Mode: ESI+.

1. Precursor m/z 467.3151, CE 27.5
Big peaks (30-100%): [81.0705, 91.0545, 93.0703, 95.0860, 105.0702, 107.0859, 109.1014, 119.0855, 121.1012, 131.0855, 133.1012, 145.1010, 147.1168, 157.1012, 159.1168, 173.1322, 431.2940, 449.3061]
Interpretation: Level 3: related to the [M+H-H2O]+ ion of Asiatic Acid, CC1CCC2(C(=O)O)CCC3(C)C(=CCC4C5(C)CC(O)C(O)C(C)(CO)C5CCC43C)C2C1C, with -H4 (-4.0313 Da). 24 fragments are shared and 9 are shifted. Ion formula C30H43O4+. The formula is firmer than the structure.
Fragment ions: m/z 81.0705 C6H9+; m/z 91.0545 C7H7+; m/z 93.0703 C7H9+; m/z 95.0860 C7H11+; m/z 105.0702 C8H9+; m/z 107.0859 C8H11+; m/z 109.1014 C8H13+; m/z 119.0855 C9H11+; m/z 121.1012 C9H13+; m/z 131.0855 C10H11+; m/z 133.1012 C10H13+; m/z 145.1010 C11H13+; m/z 147.1168 C11H15+; m/z 157.1012 C12H13+; m/z 159.1168 C12H15+; m/z 173.1322 C13H17+; m/z 431.2940 C30H39O2+ (loss of 2 H2O); m/z 449.3061 C30H41O3+ (loss of H2O)

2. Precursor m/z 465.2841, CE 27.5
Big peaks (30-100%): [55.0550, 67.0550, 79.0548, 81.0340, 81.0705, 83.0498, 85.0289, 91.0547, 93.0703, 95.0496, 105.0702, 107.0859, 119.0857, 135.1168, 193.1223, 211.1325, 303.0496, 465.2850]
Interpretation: Ion formula C26H41O7+; adduct and structure open. (p = 0.96).
Fragment ions: m/z 55.0550 C4H7+; m/z 67.0550 C5H7+; m/z 79.0548 C6H7+; m/z 81.0340 C5H5O+; m/z 81.0705 C6H9+; m/z 83.0498 C5H7O+; m/z 85.0289 C4H5O2+; m/z 91.0547 C7H7+; m/z 93.0703 C7H9+; m/z 95.0496 C6H7O+; m/z 105.0702 C8H9+; m/z 107.0859 C8H11+; m/z 119.0857 C9H11+; m/z 135.1168 C10H15+; m/z 193.1223 C12H17O2+; m/z 211.1325 C12H19O3+; m/z 465.2850 C26H41O7+ (precursor)

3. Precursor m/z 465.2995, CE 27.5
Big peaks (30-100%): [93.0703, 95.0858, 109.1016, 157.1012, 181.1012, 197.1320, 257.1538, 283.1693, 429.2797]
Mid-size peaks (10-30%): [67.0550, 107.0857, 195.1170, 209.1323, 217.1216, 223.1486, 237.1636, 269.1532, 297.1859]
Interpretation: Ion formula probably C30H41O4+. (p = 0.80).
Fragment ions: m/z 67.0550 C5H7+; m/z 93.0703 C7H9+; m/z 95.0858 C7H11+; m/z 107.0857 C8H11+; m/z 109.1016 C8H13+; m/z 157.1012 C12H13+; m/z 181.1012 C14H13+; m/z 195.1170 C15H15+; m/z 197.1320 C15H17+; m/z 209.1323 C16H17+; m/z 217.1216 C14H17O2+; m/z 223.1486 C17H19+; m/z 237.1636 C18H21+; m/z 257.1538 C17H21O2+; m/z 269.1532 C18H21O2+; m/z 283.1693 C19H23O2+; m/z 297.1859 C20H25O2+; m/z 429.2797 C30H37O2+ (loss of 2 H2O)

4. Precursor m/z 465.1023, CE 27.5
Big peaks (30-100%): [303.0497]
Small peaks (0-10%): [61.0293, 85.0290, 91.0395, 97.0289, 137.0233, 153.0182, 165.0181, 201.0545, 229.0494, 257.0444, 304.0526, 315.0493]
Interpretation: [M+H]+, C21H20O12, O=c1c(OC2OC(CO)C(O)C(O)C2O)c(-c2ccc(O)c(O)c2)oc2cc(O)cc(O)c12, Hyperoside [level 2] Ambiguous: Isoquercitroside (O=c1c(OC2OC(C(O)CO)C(O)C2O)c(-c2ccc(O)c(O)c2)oc2cc(O)cc(O)c12) fits too. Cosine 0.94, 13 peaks.
Fragment ions: m/z 61.0293 C2H5O2+; m/z 85.0290 C4H5O2+; m/z 91.0395 C3H7O3+; m/z 97.0289 C5H5O2+; m/z 137.0233 C7H5O3+; m/z 153.0182 C7H5O4+; m/z 165.0181 C8H5O4+; m/z 201.0545 C12H9O3+; m/z 229.0494 C13H9O4+; m/z 257.0444 C14H9O5+; m/z 303.0497 C15H11O7+

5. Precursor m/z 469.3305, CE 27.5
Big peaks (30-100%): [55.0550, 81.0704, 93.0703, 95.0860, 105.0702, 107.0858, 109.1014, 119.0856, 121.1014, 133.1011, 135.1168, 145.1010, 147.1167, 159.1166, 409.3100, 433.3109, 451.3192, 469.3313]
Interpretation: Ion C30H45O4+, likely [M+H]+ of C30H44O4; structure open. (p = 0.82).
Fragment ions: m/z 55.0550 C4H7+; m/z 81.0704 C6H9+; m/z 93.0703 C7H9+; m/z 95.0860 C7H11+; m/z 105.0702 C8H9+; m/z 107.0858 C8H11+; m/z 109.1014 C8H13+; m/z 119.0856 C9H11+; m/z 121.1014 C9H13+; m/z 133.1011 C10H13+; m/z 135.1168 C10H15+; m/z 145.1010 C11H13+; m/z 147.1167 C11H15+; m/z 159.1166 C12H15+; m/z 409.3100 C28H41O2+ (loss of C2H4O2); m/z 433.3109 C30H41O2+ (loss of 2 H2O); m/z 451.3192 C30H43O3+ (loss of H2O); m/z 469.3313 C30H45O4+ (precursor)

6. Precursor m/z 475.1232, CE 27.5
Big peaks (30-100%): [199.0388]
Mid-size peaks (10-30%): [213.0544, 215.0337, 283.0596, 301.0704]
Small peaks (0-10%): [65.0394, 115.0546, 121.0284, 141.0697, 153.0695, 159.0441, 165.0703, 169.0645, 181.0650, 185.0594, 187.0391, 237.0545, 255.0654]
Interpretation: Ion C23H23O11+, likely [M+H]+ of C23H22O11; structure open. (p = 0.82).
Fragment ions: m/z 121.0284 C7H5O2+; m/z 141.0697 C11H9+; m/z 153.0695 C12H9+; m/z 169.0645 C12H9O+; m/z 181.0650 C13H9O+; m/z 185.0594 C12H9O2+; m/z 187.0391 C11H7O3+; m/z 199.0388 C12H7O3+; m/z 213.0544 C13H9O3+; m/z 215.0337 C12H7O4+; m/z 255.0654 C15H11O4+; m/z 283.0596 C16H11O5+; m/z 301.0704 C16H13O6+

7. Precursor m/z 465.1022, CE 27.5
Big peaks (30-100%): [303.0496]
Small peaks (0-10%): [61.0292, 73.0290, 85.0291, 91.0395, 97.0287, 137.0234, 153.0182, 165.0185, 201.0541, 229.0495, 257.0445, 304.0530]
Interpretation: Putatively Hyperoside (C21H20O12, [M+H]+): O=c1c(OC2OC(CO)C(O)C(O)C2O)c(-c2ccc(O)c(O)c2)oc2cc(O)cc(O)c12 Could also be Isoquercitroside (O=c1c(OC2OC(C(O)CO)C(O)C2O)c(-c2ccc(O)c(O)c2)oc2cc(O)cc(O)c12). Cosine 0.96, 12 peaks.
Fragment ions: m/z 61.0292 C2H5O2+; m/z 73.0290 C3H5O2+; m/z 85.0291 C4H5O2+; m/z 91.0395 C3H7O3+; m/z 97.0287 C5H5O2+; m/z 137.0234 C7H5O3+; m/z 153.0182 C7H5O4+; m/z 165.0185 C8H5O4+; m/z 201.0541 C12H9O3+; m/z 229.0495 C13H9O4+; m/z 257.0445 C14H9O5+; m/z 303.0496 C15H11O7+

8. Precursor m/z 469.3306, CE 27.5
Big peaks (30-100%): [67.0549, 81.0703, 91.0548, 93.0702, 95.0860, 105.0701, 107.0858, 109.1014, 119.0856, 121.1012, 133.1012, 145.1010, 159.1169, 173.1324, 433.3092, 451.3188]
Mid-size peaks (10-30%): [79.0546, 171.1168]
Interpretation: [M+H]+ of C30H44O4; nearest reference CC1(C(=O)O)CCC2(C)CCC3(C)C(=C2C1)CC(=O)C1C2(C)CCC(=O)C(C)(C)C2CCC13C, or a close isomer.
Fragment ions: m/z 67.0549 C5H7+; m/z 79.0546 C6H7+; m/z 81.0703 C6H9+; m/z 91.0548 C7H7+; m/z 93.0702 C7H9+; m/z 95.0860 C7H11+; m/z 105.0701 C8H9+; m/z 107.0858 C8H11+; m/z 109.1014 C8H13+; m/z 119.0856 C9H11+; m/z 121.1012 C9H13+; m/z 133.1012 C10H13+; m/z 145.1010 C11H13+; m/z 159.1169 C12H15+; m/z 171.1168 C13H15+; m/z 173.1324 C13H17+

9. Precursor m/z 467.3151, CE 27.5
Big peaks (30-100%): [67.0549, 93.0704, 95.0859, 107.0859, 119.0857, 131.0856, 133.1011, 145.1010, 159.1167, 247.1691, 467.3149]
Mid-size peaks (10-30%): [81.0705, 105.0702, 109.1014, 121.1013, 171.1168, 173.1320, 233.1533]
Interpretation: Level 3: related to the [M+H-H2O]+ ion of Asiatic Acid, CC1CCC2(C(=O)O)CCC3(C)C(=CCC4C5(C)CC(O)C(O)C(C)(CO)C5CCC43C)C2C1C, with -H4 (-4.0313 Da). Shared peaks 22, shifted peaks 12. That gives C30H43O4+. The link is tentative.
Fragment ions: m/z 67.0549 C5H7+; m/z 81.0705 C6H9+; m/z 93.0704 C7H9+; m/z 95.0859 C7H11+; m/z 105.0702 C8H9+; m/z 107.0859 C8H11+; m/z 109.1014 C8H13+; m/z 119.0857 C9H11+; m/z 121.1013 C9H13+; m/z 131.0856 C10H11+; m/z 133.1011 C10H13+; m/z 145.1010 C11H13+; m/z 159.1167 C12H15+; m/z 171.1168 C13H15+; m/z 173.1320 C13H17+; m/z 247.1691 C16H23O2+; m/z 467.3149 C30H43O4+ (precursor)

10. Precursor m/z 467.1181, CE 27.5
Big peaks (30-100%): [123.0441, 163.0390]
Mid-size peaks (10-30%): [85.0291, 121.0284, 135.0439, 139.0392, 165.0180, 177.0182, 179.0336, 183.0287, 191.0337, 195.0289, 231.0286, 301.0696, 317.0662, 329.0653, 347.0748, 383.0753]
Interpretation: [M+H]+ of C21H22O12. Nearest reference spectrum Ulmoside A, O=C1c2c(cc(O)c(C3OC(CO)C(O)C(O)C3O)c2O)OC(c2ccc(O)c(O)c2)C1O; the fit is partial, so an isomer is as likely. The spectrum does not separate it from O=C1C(O)c2c(cc(O)c(C3OC(CO)C(O)C(O)C3O)c2O)OC1c1ccc(O)c(O)c1.
Fragment ions: m/z 121.0284 C7H5O2+; m/z 123.0441 C7H7O2+; m/z 135.0439 C8H7O2+; m/z 139.0392 C7H7O3+; m/z 163.0390 C9H7O3+; m/z 165.0180 C8H5O4+; m/z 177.0182 C9H5O4+; m/z 179.0336 C9H7O4+; m/z 183.0287 C8H7O5+; m/z 191.0337 C10H7O4+; m/z 195.0289 C9H7O5+; m/z 231.0286 C12H7O5+; m/z 301.0696 C16H13O6+; m/z 317.0662 C16H13O7+; m/z 329.0653 C17H13O7+; m/z 383.0753 C20H15O8+ (loss of CH8O4)

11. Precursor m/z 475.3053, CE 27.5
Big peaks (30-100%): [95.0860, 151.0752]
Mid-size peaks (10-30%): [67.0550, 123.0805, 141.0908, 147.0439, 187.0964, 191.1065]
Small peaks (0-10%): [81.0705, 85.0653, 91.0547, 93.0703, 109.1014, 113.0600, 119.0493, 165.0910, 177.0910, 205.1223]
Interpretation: Ion formula C28H43O6+; adduct and structure open. Class: Prenol lipids. (p = 1.00).
Fragment ions: m/z 67.0550 C5H7+; m/z 81.0705 C6H9+; m/z 85.0653 C5H9O+; m/z 91.0547 C7H7+; m/z 93.0703 C7H9+; m/z 95.0860 C7H11+; m/z 109.1014 C8H13+; m/z 113.0600 C6H9O2+; m/z 119.0493 C8H7O+; m/z 123.0805 C8H11O+; m/z 141.0908 C8H13O2+; m/z 147.0439 C9H7O2+; m/z 151.0752 C9H11O2+; m/z 165.0910 C10H13O2+; m/z 177.0910 C11H13O2+; m/z 187.0964 C9H15O4+; m/z 191.1065 C12H15O2+; m/z 205.1223 C13H17O2+

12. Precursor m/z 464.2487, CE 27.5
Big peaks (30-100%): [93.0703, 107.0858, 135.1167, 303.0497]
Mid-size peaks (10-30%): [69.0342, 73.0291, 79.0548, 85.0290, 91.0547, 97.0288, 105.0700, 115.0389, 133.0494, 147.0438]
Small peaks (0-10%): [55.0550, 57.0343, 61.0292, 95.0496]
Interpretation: Level 3: C21H34O10 | [M+NH4]+ | CC1(C)C2CC=C(COC3OC(COC4OCC(O)(CO)C4O)C(O)C(O)C3O)C1C2 or isomer The spectrum does not separate it from [(1S,5R)-6,6-Dimethylbicyclo[3.1.1]hept-2-en-2-yl]methyl 6-O-alpha-L-arabinopyranosyl-beta-D-glucopyranoside (CC1(C)C2CC=C(COC3OC(COC4OCC(O)C(O)C4O)C(O)C(O)C3O)C1C2).
Fragment ions: m/z 57.0343 C3H5O+; m/z 61.0292 C2H5O2+; m/z 69.0342 C4H5O+; m/z 73.0291 C3H5O2+; m/z 79.0548 C6H7+; m/z 85.0290 C4H5O2+; m/z 91.0547 C7H7+; m/z 93.0703 C7H9+; m/z 95.0496 C6H7O+; m/z 97.0288 C5H5O2+; m/z 105.0700 C8H9+; m/z 107.0858 C8H11+; m/z 115.0389 C5H7O3+; m/z 133.0494 C5H9O4+; m/z 135.1167 C10H15+

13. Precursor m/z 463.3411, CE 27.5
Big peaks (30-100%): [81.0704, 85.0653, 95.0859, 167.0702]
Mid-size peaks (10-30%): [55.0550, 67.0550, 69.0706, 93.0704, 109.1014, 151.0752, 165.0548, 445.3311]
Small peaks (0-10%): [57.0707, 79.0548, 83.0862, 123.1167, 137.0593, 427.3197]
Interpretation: Ion formula C28H47O5+; adduct and structure open. (p = 0.99).
Fragment ions: m/z 55.0550 C4H7+; m/z 57.0707 C4H9+; m/z 67.0550 C5H7+; m/z 69.0706 C5H9+; m/z 79.0548 C6H7+; m/z 81.0704 C6H9+; m/z 83.0862 C6H11+; m/z 85.0653 C5H9O+; m/z 93.0704 C7H9+; m/z 95.0859 C7H11+; m/z 109.1014 C8H13+; m/z 123.1167 C9H15+; m/z 137.0593 C8H9O2+; m/z 151.0752 C9H11O2+; m/z 165.0548 C9H9O3+; m/z 167.0702 C9H11O3+; m/z 427.3197 C28H43O3+ (loss of 2 H2O); m/z 445.3311 C28H45O4+ (loss of H2O)

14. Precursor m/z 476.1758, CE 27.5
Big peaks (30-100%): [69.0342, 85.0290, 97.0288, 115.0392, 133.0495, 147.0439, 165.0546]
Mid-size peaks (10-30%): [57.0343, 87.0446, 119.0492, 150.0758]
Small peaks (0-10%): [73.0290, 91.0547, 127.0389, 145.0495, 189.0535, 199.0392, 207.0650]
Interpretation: Level 3: related to the [M+NH4]+ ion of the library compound, O=C(O)CCc1cc2ccoc2cc1OC1OC(COC2OCC(O)(CO)C2O)C(O)C(O)C1O, with -C2H2O (-42.0106 Da). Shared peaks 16, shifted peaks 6. Formula C20H26O12, [M+NH4]+. The link is tentative.
Fragment ions: m/z 57.0343 C3H5O+; m/z 69.0342 C4H5O+; m/z 73.0290 C3H5O2+; m/z 85.0290 C4H5O2+; m/z 87.0446 C4H7O2+; m/z 97.0288 C5H5O2+; m/z 115.0392 C5H7O3+; m/z 119.0492 C8H7O+; m/z 127.0389 C6H7O3+; m/z 133.0495 C5H9O4+; m/z 145.0495 C6H9O4+; m/z 147.0439 C9H7O2+; m/z 150.0758 C5H12NO4+; m/z 165.0546 C9H9O3+; m/z 207.0650 C11H11O4+

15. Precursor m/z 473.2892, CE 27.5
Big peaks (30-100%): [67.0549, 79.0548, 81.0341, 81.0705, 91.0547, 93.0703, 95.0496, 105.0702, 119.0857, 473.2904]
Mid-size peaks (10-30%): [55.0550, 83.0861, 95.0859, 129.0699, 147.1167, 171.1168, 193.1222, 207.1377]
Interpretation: Ion formula C28H41O6+; adduct and structure open. (p = 0.98).
Fragment ions: m/z 55.0550 C4H7+; m/z 67.0549 C5H7+; m/z 79.0548 C6H7+; m/z 81.0341 C5H5O+; m/z 81.0705 C6H9+; m/z 83.0861 C6H11+; m/z 91.0547 C7H7+; m/z 93.0703 C7H9+; m/z 95.0496 C6H7O+; m/z 95.0859 C7H11+; m/z 105.0702 C8H9+; m/z 119.0857 C9H11+; m/z 129.0699 C10H9+; m/z 147.1167 C11H15+; m/z 171.1168 C13H15+; m/z 193.1222 C12H17O2+; m/z 207.1377 C13H19O2+; m/z 473.2904 C28H41O6+ (precursor)

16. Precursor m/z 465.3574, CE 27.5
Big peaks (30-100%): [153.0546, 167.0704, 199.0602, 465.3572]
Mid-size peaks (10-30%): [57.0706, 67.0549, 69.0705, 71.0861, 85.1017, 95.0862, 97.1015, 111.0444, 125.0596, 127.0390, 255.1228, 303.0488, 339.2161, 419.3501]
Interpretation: Ion formula C28H49O5+; adduct and structure open. (p = 0.93).
Fragment ions: m/z 57.0706 C4H9+; m/z 67.0549 C5H7+; m/z 69.0705 C5H9+; m/z 71.0861 C5H11+; m/z 85.1017 C6H13+; m/z 95.0862 C7H11+; m/z 97.1015 C7H13+; m/z 111.0444 C6H7O2+; m/z 125.0596 C7H9O2+; m/z 127.0390 C6H7O3+; m/z 153.0546 C8H9O3+; m/z 167.0704 C9H11O3+; m/z 199.0602 C9H11O5+; m/z 255.1228 C13H19O5+; m/z 339.2161 C19H31O5+; m/z 465.3572 C28H49O5+ (precursor)

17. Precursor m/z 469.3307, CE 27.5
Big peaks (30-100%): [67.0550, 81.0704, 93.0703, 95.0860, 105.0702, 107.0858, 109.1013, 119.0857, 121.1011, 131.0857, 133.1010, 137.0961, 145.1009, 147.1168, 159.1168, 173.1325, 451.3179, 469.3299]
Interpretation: Ion C30H45O4+, likely [M+H]+ of C30H44O4; structure open. Class: Prenol lipids. (p = 0.78).
Fragment ions: m/z 67.0550 C5H7+; m/z 81.0704 C6H9+; m/z 93.0703 C7H9+; m/z 95.0860 C7H11+; m/z 105.0702 C8H9+; m/z 107.0858 C8H11+; m/z 109.1013 C8H13+; m/z 119.0857 C9H11+; m/z 121.1011 C9H13+; m/z 131.0857 C10H11+; m/z 133.1010 C10H13+; m/z 137.0961 C9H13O+; m/z 145.1009 C11H13+; m/z 147.1168 C11H15+; m/z 159.1168 C12H15+; m/z 173.1325 C13H17+; m/z 469.3299 C30H45O4+ (precursor)
Candidates for C30H44O4 [M+H]+, with the chance of each: CC1(C(=O)O)CCC2(C)CCC3(C)C(=C2C1)CC(=O)C1C2(C)CCC(=O)C(C)(C)C2CCC13C (8%); CC1(C)CCC23CCC4(C)C(CCC5C6(C)CC(=O)C(=O)C(C)(C)C6CCC54C)C2C1OC3=O (3%); not listed (89%)

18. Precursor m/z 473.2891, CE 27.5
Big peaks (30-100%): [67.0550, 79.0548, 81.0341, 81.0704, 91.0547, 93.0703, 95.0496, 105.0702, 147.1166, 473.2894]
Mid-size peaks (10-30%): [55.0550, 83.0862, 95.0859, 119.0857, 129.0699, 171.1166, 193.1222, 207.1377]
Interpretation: Ion formula C28H41O6+; adduct and structure open. (p = 0.98).
Fragment ions: m/z 55.0550 C4H7+; m/z 67.0550 C5H7+; m/z 79.0548 C6H7+; m/z 81.0341 C5H5O+; m/z 81.0704 C6H9+; m/z 83.0862 C6H11+; m/z 91.0547 C7H7+; m/z 93.0703 C7H9+; m/z 95.0496 C6H7O+; m/z 95.0859 C7H11+; m/z 105.0702 C8H9+; m/z 119.0857 C9H11+; m/z 129.0699 C10H9+; m/z 147.1166 C11H15+; m/z 171.1166 C13H15+; m/z 193.1222 C12H17O2+; m/z 207.1377 C13H19O2+; m/z 473.2894 C28H41O6+ (precursor)

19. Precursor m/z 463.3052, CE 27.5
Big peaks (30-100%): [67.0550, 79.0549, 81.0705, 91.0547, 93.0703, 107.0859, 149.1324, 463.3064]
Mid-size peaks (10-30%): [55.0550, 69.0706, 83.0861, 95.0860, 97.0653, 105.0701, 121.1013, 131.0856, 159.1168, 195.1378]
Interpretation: Ion formula C27H43O6+; adduct and structure open. (p = 0.95).
Fragment ions: m/z 55.0550 C4H7+; m/z 67.0550 C5H7+; m/z 69.0706 C5H9+; m/z 79.0549 C6H7+; m/z 81.0705 C6H9+; m/z 83.0861 C6H11+; m/z 91.0547 C7H7+; m/z 93.0703 C7H9+; m/z 95.0860 C7H11+; m/z 97.0653 C6H9O+; m/z 105.0701 C8H9+; m/z 107.0859 C8H11+; m/z 121.1013 C9H13+; m/z 131.0856 C10H11+; m/z 149.1324 C11H17+; m/z 159.1168 C12H15+; m/z 195.1378 C12H19O2+; m/z 463.3064 C27H43O6+ (precursor)

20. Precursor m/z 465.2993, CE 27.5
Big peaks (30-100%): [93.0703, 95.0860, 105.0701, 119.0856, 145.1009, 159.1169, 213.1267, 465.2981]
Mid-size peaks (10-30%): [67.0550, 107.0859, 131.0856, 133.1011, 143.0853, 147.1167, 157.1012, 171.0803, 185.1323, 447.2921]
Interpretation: Ion formula C30H41O4+; adduct and structure open. Class: Prenol lipids. (p = 1.00).
Fragment ions: m/z 67.0550 C5H7+; m/z 93.0703 C7H9+; m/z 95.0860 C7H11+; m/z 105.0701 C8H9+; m/z 107.0859 C8H11+; m/z 119.0856 C9H11+; m/z 131.0856 C10H11+; m/z 133.1011 C10H13+; m/z 143.0853 C11H11+; m/z 145.1009 C11H13+; m/z 147.1167 C11H15+; m/z 157.1012 C12H13+; m/z 159.1169 C12H15+; m/z 171.0803 C12H11O+; m/z 185.1323 C14H17+; m/z 213.1267 C15H17O+; m/z 465.2981 C30H41O4+ (precursor)

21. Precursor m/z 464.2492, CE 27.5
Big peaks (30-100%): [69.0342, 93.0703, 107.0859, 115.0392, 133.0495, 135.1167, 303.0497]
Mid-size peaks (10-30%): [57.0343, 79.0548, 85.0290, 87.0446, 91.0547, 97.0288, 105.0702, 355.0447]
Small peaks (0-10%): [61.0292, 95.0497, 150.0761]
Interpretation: [M+NH4]+ of C21H34O10: CC1(C)C2CC=C(COC3OC(COC4OCC(O)(CO)C4O)C(O)C(O)C3O)C1C2, or an isomer much like it. Class: Prenol lipids. (p = 0.93).
Fragment ions: m/z 57.0343 C3H5O+; m/z 61.0292 C2H5O2+; m/z 69.0342 C4H5O+; m/z 79.0548 C6H7+; m/z 85.0290 C4H5O2+; m/z 87.0446 C4H7O2+; m/z 91.0547 C7H7+; m/z 93.0703 C7H9+; m/z 95.0497 C6H7O+; m/z 97.0288 C5H5O2+; m/z 105.0702 C8H9+; m/z 107.0859 C8H11+; m/z 115.0392 C5H7O3+; m/z 133.0495 C5H9O4+; m/z 135.1167 C10H15+; m/z 150.0761 C5H12NO4+
Candidates for C21H34O10 [M+NH4]+, with the chance of each: CC1(C)C2CC=C(COC3OC(COC4OC(CO)C(O)C4O)C(O)C(O)C3O)C1C2 (9%); CC1(C)C2CC=C(COC3OC(COC4OCC(O)(CO)C4O)C(O)C(O)C3O)C1C2 (9%); CC1(C)C2C=C(COC3OC(COC4OCC(O)(CO)C4O)C(O)C(O)C3O)CC1C2 (8%); CC1(C)C2CC=C(COC3OC(COC4OCC(O)C(O)C4O)C(O)C(O)C3O)C1C2 (5%); not listed (69%)

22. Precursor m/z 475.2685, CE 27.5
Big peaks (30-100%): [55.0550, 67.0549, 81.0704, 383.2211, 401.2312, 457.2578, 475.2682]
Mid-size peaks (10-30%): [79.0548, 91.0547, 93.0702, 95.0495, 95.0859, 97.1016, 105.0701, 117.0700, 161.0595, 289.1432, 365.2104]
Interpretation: Ion formula C27H39O7+; adduct and structure open. (p = 0.97).
Fragment ions: m/z 55.0550 C4H7+; m/z 67.0549 C5H7+; m/z 79.0548 C6H7+; m/z 81.0704 C6H9+; m/z 91.0547 C7H7+; m/z 93.0702 C7H9+; m/z 95.0495 C6H7O+; m/z 95.0859 C7H11+; m/z 97.1016 C7H13+; m/z 105.0701 C8H9+; m/z 117.0700 C9H9+; m/z 161.0595 C10H9O2+; m/z 289.1432 C17H21O4+; m/z 365.2104 C24H29O3+; m/z 383.2211 C24H31O4+ (loss of C3H8O3); m/z 401.2312 C24H33O5+ (loss of C3H6O2); m/z 457.2578 C27H37O6+ (loss of H2O); m/z 475.2682 C27H39O7+ (precursor)

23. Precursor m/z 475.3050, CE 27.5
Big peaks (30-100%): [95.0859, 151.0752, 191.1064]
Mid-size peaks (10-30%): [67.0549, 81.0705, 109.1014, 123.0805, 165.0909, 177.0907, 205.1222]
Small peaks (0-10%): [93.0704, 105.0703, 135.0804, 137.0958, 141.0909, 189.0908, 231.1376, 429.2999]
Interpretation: Ion formula C28H43O6+; adduct and structure open. (p = 1.00).
Fragment ions: m/z 67.0549 C5H7+; m/z 81.0705 C6H9+; m/z 93.0704 C7H9+; m/z 95.0859 C7H11+; m/z 105.0703 C8H9+; m/z 109.1014 C8H13+; m/z 123.0805 C8H11O+; m/z 135.0804 C9H11O+; m/z 137.0958 C9H13O+; m/z 141.0909 C8H13O2+; m/z 151.0752 C9H11O2+; m/z 165.0909 C10H13O2+; m/z 177.0907 C11H13O2+; m/z 189.0908 C12H13O2+; m/z 191.1064 C12H15O2+; m/z 205.1222 C13H17O2+; m/z 231.1376 C15H19O2+; m/z 429.2999 C27H41O4+ (loss of CH2O2)

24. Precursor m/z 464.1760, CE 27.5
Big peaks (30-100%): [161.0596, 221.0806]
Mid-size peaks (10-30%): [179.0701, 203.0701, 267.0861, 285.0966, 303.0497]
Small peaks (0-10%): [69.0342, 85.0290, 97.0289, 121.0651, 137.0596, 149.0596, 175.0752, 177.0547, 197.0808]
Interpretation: Ion C19H30NO12+, likely [M+NH4]+ of C19H26O12; structure open. (p = 0.87).
Fragment ions: m/z 85.0290 C4H5O2+; m/z 149.0596 C9H9O2+; m/z 161.0596 C10H9O2+; m/z 175.0752 C11H11O2+; m/z 179.0701 C10H11O3+; m/z 197.0808 C10H13O4+; m/z 203.0701 C12H11O3+; m/z 221.0806 C12H13O4+; m/z 267.0861 C13H15O6+; m/z 285.0966 C13H17O7+

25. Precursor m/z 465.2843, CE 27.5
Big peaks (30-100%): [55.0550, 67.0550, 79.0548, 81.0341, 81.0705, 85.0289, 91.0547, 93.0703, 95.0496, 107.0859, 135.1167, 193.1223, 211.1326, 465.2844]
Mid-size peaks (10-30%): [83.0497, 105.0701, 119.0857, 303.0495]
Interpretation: Ion formula C26H41O7+; adduct and structure open. (p = 0.96).
Fragment ions: m/z 55.0550 C4H7+; m/z 67.0550 C5H7+; m/z 79.0548 C6H7+; m/z 81.0341 C5H5O+; m/z 81.0705 C6H9+; m/z 83.0497 C5H7O+; m/z 85.0289 C4H5O2+; m/z 91.0547 C7H7+; m/z 93.0703 C7H9+; m/z 95.0496 C6H7O+; m/z 105.0701 C8H9+; m/z 107.0859 C8H11+; m/z 119.0857 C9H11+; m/z 135.1167 C10H15+; m/z 193.1223 C12H17O2+; m/z 211.1326 C12H19O3+; m/z 465.2844 C26H41O7+ (precursor)

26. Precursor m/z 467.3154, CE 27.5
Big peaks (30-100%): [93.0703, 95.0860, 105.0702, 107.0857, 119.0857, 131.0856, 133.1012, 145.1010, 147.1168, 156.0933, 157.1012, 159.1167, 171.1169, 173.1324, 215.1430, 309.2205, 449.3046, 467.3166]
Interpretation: Ion formula C30H43O4+; adduct and structure open. (p = 0.99).
Fragment ions: m/z 93.0703 C7H9+; m/z 95.0860 C7H11+; m/z 105.0702 C8H9+; m/z 107.0857 C8H11+; m/z 119.0857 C9H11+; m/z 131.0856 C10H11+; m/z 133.1012 C10H13+; m/z 145.1010 C11H13+; m/z 147.1168 C11H15+; m/z 156.0933 C12H12+•; m/z 157.1012 C12H13+; m/z 159.1167 C12H15+; m/z 171.1169 C13H15+; m/z 173.1324 C13H17+; m/z 215.1430 C15H19O+; m/z 309.2205 C22H29O+; m/z 449.3046 C30H41O3+ (loss of H2O); m/z 467.3166 C30H43O4+ (precursor)

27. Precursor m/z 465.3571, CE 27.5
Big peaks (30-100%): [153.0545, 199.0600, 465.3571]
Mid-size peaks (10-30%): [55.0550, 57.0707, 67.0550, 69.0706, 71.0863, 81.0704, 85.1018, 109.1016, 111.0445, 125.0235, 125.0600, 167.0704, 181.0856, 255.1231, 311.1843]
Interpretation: Ion formula C28H49O5+; adduct and structure open. (p = 0.93).
Fragment ions: m/z 55.0550 C4H7+; m/z 57.0707 C4H9+; m/z 67.0550 C5H7+; m/z 69.0706 C5H9+; m/z 71.0863 C5H11+; m/z 81.0704 C6H9+; m/z 85.1018 C6H13+; m/z 109.1016 C8H13+; m/z 111.0445 C6H7O2+; m/z 125.0235 C6H5O3+; m/z 125.0600 C7H9O2+; m/z 153.0545 C8H9O3+; m/z 167.0704 C9H11O3+; m/z 181.0856 C10H13O3+; m/z 199.0600 C9H11O5+; m/z 255.1231 C13H19O5+; m/z 311.1843 C17H27O5+; m/z 465.3571 C28H49O5+ (precursor)

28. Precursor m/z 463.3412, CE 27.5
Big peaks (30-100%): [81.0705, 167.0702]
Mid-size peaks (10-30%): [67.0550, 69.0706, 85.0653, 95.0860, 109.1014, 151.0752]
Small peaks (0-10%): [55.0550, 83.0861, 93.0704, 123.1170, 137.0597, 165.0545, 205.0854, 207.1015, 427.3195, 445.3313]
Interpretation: Ion formula C28H47O5+; adduct and structure open. (p = 0.99).
Fragment ions: m/z 55.0550 C4H7+; m/z 67.0550 C5H7+; m/z 69.0706 C5H9+; m/z 81.0705 C6H9+; m/z 83.0861 C6H11+; m/z 85.0653 C5H9O+; m/z 93.0704 C7H9+; m/z 95.0860 C7H11+; m/z 109.1014 C8H13+; m/z 123.1170 C9H15+; m/z 137.0597 C8H9O2+; m/z 151.0752 C9H11O2+; m/z 165.0545 C9H9O3+; m/z 167.0702 C9H11O3+; m/z 205.0854 C12H13O3+; m/z 207.1015 C12H15O3+; m/z 427.3195 C28H43O3+ (loss of 2 H2O); m/z 445.3313 C28H45O4+ (loss of H2O)

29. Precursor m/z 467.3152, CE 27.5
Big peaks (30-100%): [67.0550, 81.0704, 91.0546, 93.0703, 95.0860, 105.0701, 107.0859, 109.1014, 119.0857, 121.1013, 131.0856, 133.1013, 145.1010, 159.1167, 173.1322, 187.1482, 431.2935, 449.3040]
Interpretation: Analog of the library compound (CC1(C(=O)O)CCC2(C)CCC3(C)C(=C2C1)CC(=O)C1C2(C)CCC(=O)C(C)(C)C2CCC13C); mass difference -2.0157, -H2. (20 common, 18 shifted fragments) Ion C30H43O4+, neutral C30H42O4. Likely change: two fewer hydrogens (one more ring or double bond). The formula is firmer than the structure.
Fragment ions: m/z 67.0550 C5H7+; m/z 81.0704 C6H9+; m/z 91.0546 C7H7+; m/z 93.0703 C7H9+; m/z 95.0860 C7H11+; m/z 105.0701 C8H9+; m/z 107.0859 C8H11+; m/z 109.1014 C8H13+; m/z 119.0857 C9H11+; m/z 121.1013 C9H13+; m/z 131.0856 C10H11+; m/z 133.1013 C10H13+; m/z 145.1010 C11H13+; m/z 159.1167 C12H15+; m/z 173.1322 C13H17+; m/z 187.1482 C14H19+; m/z 449.3040 C30H41O3+ (loss of H2O)

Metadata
Species named by the depositors: Kadsura longipedunculata
MS platform: Q Exactive
Dataset: Reference metabolome of Kadsura longipedunculata, several tissues, redundant spectra removed
